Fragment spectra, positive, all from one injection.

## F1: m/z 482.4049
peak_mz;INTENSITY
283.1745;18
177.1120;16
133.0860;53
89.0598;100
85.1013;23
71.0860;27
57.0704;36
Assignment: C25H56NO7+; most likely C25H52O7 as [M+NH4]+. No structure assigned. Likely class: Organooxygen compounds. (p = 0.99). Elutes at 7.3 min.
Peak formulas, by exact mass: m/z 283.1745 C12H27O7+ (C13H29N lost); m/z 85.1013 C6H13+; m/z 71.0860 C5H11+; m/z 57.0704 C4H9+
Ranked candidates for C25H52O7 [M+NH4]+: CCCCCCCCCCCCCOCCOCCOCCOCCOCCOCCO, p=0.30; CC(C)CCCCCCCCCCOCCOCCOCCOCCOCCOCCO, p=0.11; something else, p=0.59

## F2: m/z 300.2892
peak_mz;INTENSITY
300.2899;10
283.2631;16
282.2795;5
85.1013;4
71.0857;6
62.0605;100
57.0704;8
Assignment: Putatively Palmitoylethanolamide (C18H37NO2, [M+H]+): CCCCCCCCCCCCCCCC(=O)NCCO Lipid shorthand: NAE 16:0. Branching and double-bond position are not determined by this spectrum. Elutes at 7.2 min.
Peak formulas, by exact mass: m/z 300.2899 C18H38NO2+ precursor; m/z 283.2631 C18H35O2+ (NH3 lost); m/z 282.2795 C18H36NO+ (H2O lost); m/z 85.1013 C6H13+; m/z 71.0857 C5H11+; m/z 62.0605 C2H8NO+; m/z 57.0704 C4H9+

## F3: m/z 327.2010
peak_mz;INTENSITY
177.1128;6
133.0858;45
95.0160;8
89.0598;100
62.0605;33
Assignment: Best structure, with high confidence: heptaethylene glycol, OCCOCCOCCOCCOCCOCCOCCO (C14H30O8, [M+H]+). (p = 0.98). Elutes at 7.4 min.
Peak formulas, by exact mass: m/z 177.1128 C8H17O4+ (C6H14O4 lost); m/z 133.0858 C6H13O3+ (C8H18O5 lost); m/z 89.0598 C4H9O2+
Ranked candidates for C14H30O8 [M+H]+: heptaethylene glycol, OCCOCCOCCOCCOCCOCCOCCO, p=0.98; something else, p=0.02

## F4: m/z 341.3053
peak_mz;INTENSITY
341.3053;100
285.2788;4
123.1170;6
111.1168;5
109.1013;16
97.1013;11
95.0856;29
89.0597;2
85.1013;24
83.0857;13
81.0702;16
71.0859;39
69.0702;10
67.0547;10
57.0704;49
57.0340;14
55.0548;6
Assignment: The ion is C21H41O3+. (p = 1.00). Elutes at 7.2 min.
Peak formulas, by exact mass: m/z 341.3053 C21H41O3+ precursor; m/z 285.2788 C18H37O2+ (C3H4O lost); m/z 123.1170 C9H15+; m/z 111.1168 C8H15+; m/z 109.1013 C8H13+; m/z 97.1013 C7H13+; m/z 95.0856 C7H11+; m/z 85.1013 C6H13+; m/z 83.0857 C6H11+; m/z 81.0702 C6H9+; m/z 71.0859 C5H11+; m/z 69.0702 C5H9+; m/z 67.0547 C5H7+; m/z 57.0704 C4H9+; m/z 57.0340 C3H5O+; m/z 55.0548 C4H7+

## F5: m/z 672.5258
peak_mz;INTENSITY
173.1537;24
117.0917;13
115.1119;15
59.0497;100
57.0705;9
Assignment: C34H74NO11+; most likely C34H70O11 as [M+NH4]+. No structure assigned. (p = 0.97). Elutes at 7.4 min.
Peak formulas, by exact mass: m/z 173.1537 C10H21O2+; m/z 117.0917 C6H13O2+; m/z 115.1119 C7H15O+; m/z 59.0497 C3H7O+; m/z 57.0705 C4H9+
Ranked candidates for C34H70O11 [M+NH4]+: CCCCOC(C)COC(C)COC(C)COC(C)COC(C)COC(C)COC(C)COC(C)COC(C)COC(C)CO, p=0.20; CCCCOCC(C)OCC(C)OCC(C)OCC(C)OCC(C)OCC(C)OCC(C)OCC(C)OCC(C)OCC(C)O (in silico), p=0.18; something else, p=0.62

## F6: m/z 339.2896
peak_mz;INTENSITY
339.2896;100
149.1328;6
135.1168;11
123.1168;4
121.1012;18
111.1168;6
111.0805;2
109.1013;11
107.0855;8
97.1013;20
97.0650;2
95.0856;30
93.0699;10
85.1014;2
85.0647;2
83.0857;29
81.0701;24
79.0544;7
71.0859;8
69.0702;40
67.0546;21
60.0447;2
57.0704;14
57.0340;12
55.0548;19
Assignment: The ion is C21H39O3+. (p = 1.00). Elutes at 7.2 min.
Peak formulas, by exact mass: m/z 339.2896 C21H39O3+ precursor; m/z 149.1328 C11H17+ (C10H22O3 lost); m/z 135.1168 C10H15+; m/z 123.1168 C9H15+; m/z 121.1012 C9H13+; m/z 111.1168 C8H15+; m/z 111.0805 C7H11O+; m/z 109.1013 C8H13+; m/z 107.0855 C8H11+; m/z 97.1013 C7H13+; m/z 97.0650 C6H9O+; m/z 95.0856 C7H11+; m/z 93.0699 C7H9+; m/z 85.1014 C6H13+; m/z 85.0647 C5H9O+; m/z 83.0857 C6H11+; m/z 81.0701 C6H9+; m/z 79.0544 C6H7+; m/z 71.0859 C5H11+; m/z 69.0702 C5H9+; m/z 67.0546 C5H7+; m/z 57.0704 C4H9+; m/z 57.0340 C3H5O+; m/z 55.0548 C4H7+

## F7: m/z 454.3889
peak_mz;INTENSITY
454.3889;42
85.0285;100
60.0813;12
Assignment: The ion is C27H52NO4+. Likely class: Fatty Acyls. (p = 1.00). Elutes at 7.4 min.
Peak formulas, by exact mass: m/z 454.3889 C27H52NO4+ precursor; m/z 85.0285 C4H5O2+; m/z 60.0813 C3H10N+

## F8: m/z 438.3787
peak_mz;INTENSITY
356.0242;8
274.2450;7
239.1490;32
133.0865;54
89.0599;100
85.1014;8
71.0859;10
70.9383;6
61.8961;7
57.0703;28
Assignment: C23H52NO6+; most likely C23H48O6 as [M+NH4]+. No structure assigned. (p = 0.95). Elutes at 7.5 min.
Peak formulas, by exact mass: m/z 239.1490 C10H23O6+ (C13H29N lost); m/z 85.1014 C6H13+; m/z 71.0859 C5H11+; m/z 57.0703 C4H9+
Ranked candidates for C23H48O6 [M+NH4]+: 2-[2-[2-[2-(2-tridecoxyethoxy)ethoxy]ethoxy]ethoxy]ethanol, CCCCCCCCCCCCCOCCOCCOCCOCCOCCO, p=0.30; something else, p=0.70

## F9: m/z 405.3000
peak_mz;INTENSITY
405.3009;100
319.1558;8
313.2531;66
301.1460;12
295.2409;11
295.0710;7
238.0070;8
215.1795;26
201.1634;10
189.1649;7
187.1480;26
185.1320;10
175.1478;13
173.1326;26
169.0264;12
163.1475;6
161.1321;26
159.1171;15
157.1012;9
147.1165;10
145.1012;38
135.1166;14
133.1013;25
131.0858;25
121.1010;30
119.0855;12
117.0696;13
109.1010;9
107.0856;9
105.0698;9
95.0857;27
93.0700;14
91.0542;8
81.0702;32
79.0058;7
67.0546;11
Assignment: The ion is C25H41O4+. Likely class: Glycerolipids. (p = 1.00). Elutes at 7.5 min.
Peak formulas, by exact mass: m/z 405.3009 C25H41O4+ precursor; m/z 313.2531 C22H33O+ (C3H8O3 lost); m/z 215.1795 C16H23+ (C9H18O4 lost); m/z 201.1634 C15H21+; m/z 187.1480 C14H19+; m/z 185.1320 C14H17+; m/z 175.1478 C13H19+; m/z 173.1326 C13H17+; m/z 163.1475 C12H19+; m/z 161.1321 C12H17+; m/z 159.1171 C12H15+; m/z 157.1012 C12H13+; m/z 147.1165 C11H15+; m/z 145.1012 C11H13+; m/z 135.1166 C10H15+; m/z 133.1013 C10H13+; m/z 131.0858 C10H11+; m/z 121.1010 C9H13+; m/z 119.0855 C9H11+; m/z 117.0696 C9H9+; m/z 109.1010 C8H13+; m/z 107.0856 C8H11+; m/z 105.0698 C8H9+; m/z 95.0857 C7H11+; m/z 93.0700 C7H9+; m/z 91.0542 C7H7+; m/z 81.0702 C6H9+; m/z 67.0546 C5H7+

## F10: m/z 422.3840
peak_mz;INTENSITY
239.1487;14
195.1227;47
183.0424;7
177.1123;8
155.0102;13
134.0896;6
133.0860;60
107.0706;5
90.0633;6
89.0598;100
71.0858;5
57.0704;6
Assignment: C23H52NO5+; most likely C23H48O5 as [M+NH4]+. No structure assigned. (p = 0.90). Elutes at 7.4 min.
Peak formulas, by exact mass: m/z 195.1227 C8H19O5+; m/z 107.0706 C4H11O3+; m/z 71.0858 C5H11+; m/z 57.0704 C4H9+
Ranked candidates for C23H48O5 [M+NH4]+: 2-[2-[2-(2-pentadecoxyethoxy)ethoxy]ethoxy]ethanol, CCCCCCCCCCCCCCCOCCOCCOCCOCCO, p=0.48; something else, p=0.52

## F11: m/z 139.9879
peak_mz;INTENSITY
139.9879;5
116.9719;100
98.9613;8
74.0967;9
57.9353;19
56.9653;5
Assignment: No annotation. Elutes at 7.2 min.

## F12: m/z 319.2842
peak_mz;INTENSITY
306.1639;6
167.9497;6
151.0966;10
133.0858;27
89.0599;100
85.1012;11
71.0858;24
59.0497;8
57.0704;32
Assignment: Putatively Triethylene Glycol Monododecyl Ether (C18H38O4, [M+H]+): CCCCCCCCCCCCOCCOCCOCCO Chain, branch and double-bond positions are not determined. Elutes at 7.1 min.
Peak formulas, by exact mass: m/z 151.0966 C6H15O4+ (C12H24 lost); m/z 85.1012 C6H13+; m/z 71.0858 C5H11+; m/z 57.0704 C4H9+

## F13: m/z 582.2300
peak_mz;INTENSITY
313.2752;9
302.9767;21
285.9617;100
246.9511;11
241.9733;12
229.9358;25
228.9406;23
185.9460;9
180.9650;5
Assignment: Unassigned. Elutes at 7.3 min.

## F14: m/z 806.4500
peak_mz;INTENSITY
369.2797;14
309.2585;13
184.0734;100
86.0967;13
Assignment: Unknown. Elutes at 7.5 min.

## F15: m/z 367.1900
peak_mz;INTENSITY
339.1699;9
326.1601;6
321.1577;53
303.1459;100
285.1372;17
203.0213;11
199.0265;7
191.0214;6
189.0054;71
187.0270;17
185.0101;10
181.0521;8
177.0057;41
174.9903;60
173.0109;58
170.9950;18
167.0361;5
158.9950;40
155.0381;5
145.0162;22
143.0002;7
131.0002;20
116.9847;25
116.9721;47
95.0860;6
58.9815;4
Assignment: Unassigned. Elutes at 7.5 min.

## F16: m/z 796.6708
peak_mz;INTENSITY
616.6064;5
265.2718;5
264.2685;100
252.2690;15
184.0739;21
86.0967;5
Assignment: No annotation. Elutes at 7.5 min.

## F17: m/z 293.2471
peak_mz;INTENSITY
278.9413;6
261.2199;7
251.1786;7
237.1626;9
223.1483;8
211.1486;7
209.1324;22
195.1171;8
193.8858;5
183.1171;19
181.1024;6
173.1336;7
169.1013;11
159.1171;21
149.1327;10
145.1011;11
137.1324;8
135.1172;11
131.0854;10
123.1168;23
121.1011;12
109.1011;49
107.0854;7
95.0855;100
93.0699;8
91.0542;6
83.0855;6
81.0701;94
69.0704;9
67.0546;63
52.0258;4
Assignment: The ion is C19H33O2+. (p = 1.00). Elutes at 7.3 min.
Peak formulas, by exact mass: m/z 159.1171 C12H15+ (C7H18O2 lost); m/z 149.1327 C11H17+ (C8H16O2 lost); m/z 145.1011 C11H13+ (C8H20O2 lost); m/z 137.1324 C10H17+ (C9H16O2 lost); m/z 135.1172 C10H15+ (C9H18O2 lost); m/z 131.0854 C10H11+ (C9H22O2 lost); m/z 123.1168 C9H15+ (C10H18O2 lost); m/z 121.1011 C9H13+ (C10H20O2 lost); m/z 109.1011 C8H13+ (C11H20O2 lost); m/z 107.0854 C8H11+ (C11H22O2 lost); m/z 95.0855 C7H11+ (C12H22O2 lost); m/z 93.0699 C7H9+; m/z 91.0542 C7H7+; m/z 83.0855 C6H11+; m/z 81.0701 C6H9+; m/z 69.0704 C5H9+; m/z 67.0546 C5H7+

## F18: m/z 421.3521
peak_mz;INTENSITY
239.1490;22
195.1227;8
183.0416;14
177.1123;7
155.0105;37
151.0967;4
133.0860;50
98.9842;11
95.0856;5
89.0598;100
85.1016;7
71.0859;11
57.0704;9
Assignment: C23H49O6+; most likely C23H48O6 as [M+H]+. No structure assigned. (p = 0.95). Elutes at 7.4 min.
Peak formulas, by exact mass: m/z 239.1490 C10H23O6+ (C13H26 lost); m/z 195.1227 C8H19O5+; m/z 151.0967 C6H15O4+; m/z 95.0856 C7H11+; m/z 85.1016 C6H13+; m/z 71.0859 C5H11+; m/z 57.0704 C4H9+
Ranked candidates for C23H48O6 [M+H]+: 2-[2-[2-[2-(2-tridecoxyethoxy)ethoxy]ethoxy]ethoxy]ethanol, CCCCCCCCCCCCCOCCOCCOCCOCCOCCO, p=0.12; CCCCCCCCCCCC(C)OCCOCCOCCOCCOCCO (in silico), p=0.03; something else, p=0.85

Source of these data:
Organism or sample type: Mus musculus
Mass spectrometer: Q Exactive
Preparation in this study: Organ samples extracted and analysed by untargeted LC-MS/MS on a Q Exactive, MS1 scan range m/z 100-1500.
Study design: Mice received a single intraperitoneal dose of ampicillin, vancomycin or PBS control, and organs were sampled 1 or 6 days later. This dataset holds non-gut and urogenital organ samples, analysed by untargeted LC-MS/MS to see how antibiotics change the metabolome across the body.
Sample metadata: sex: female; material: lung
Data set: ABX 3D Mouse Plates 22-28
Keywords: 3DMouse
Accession: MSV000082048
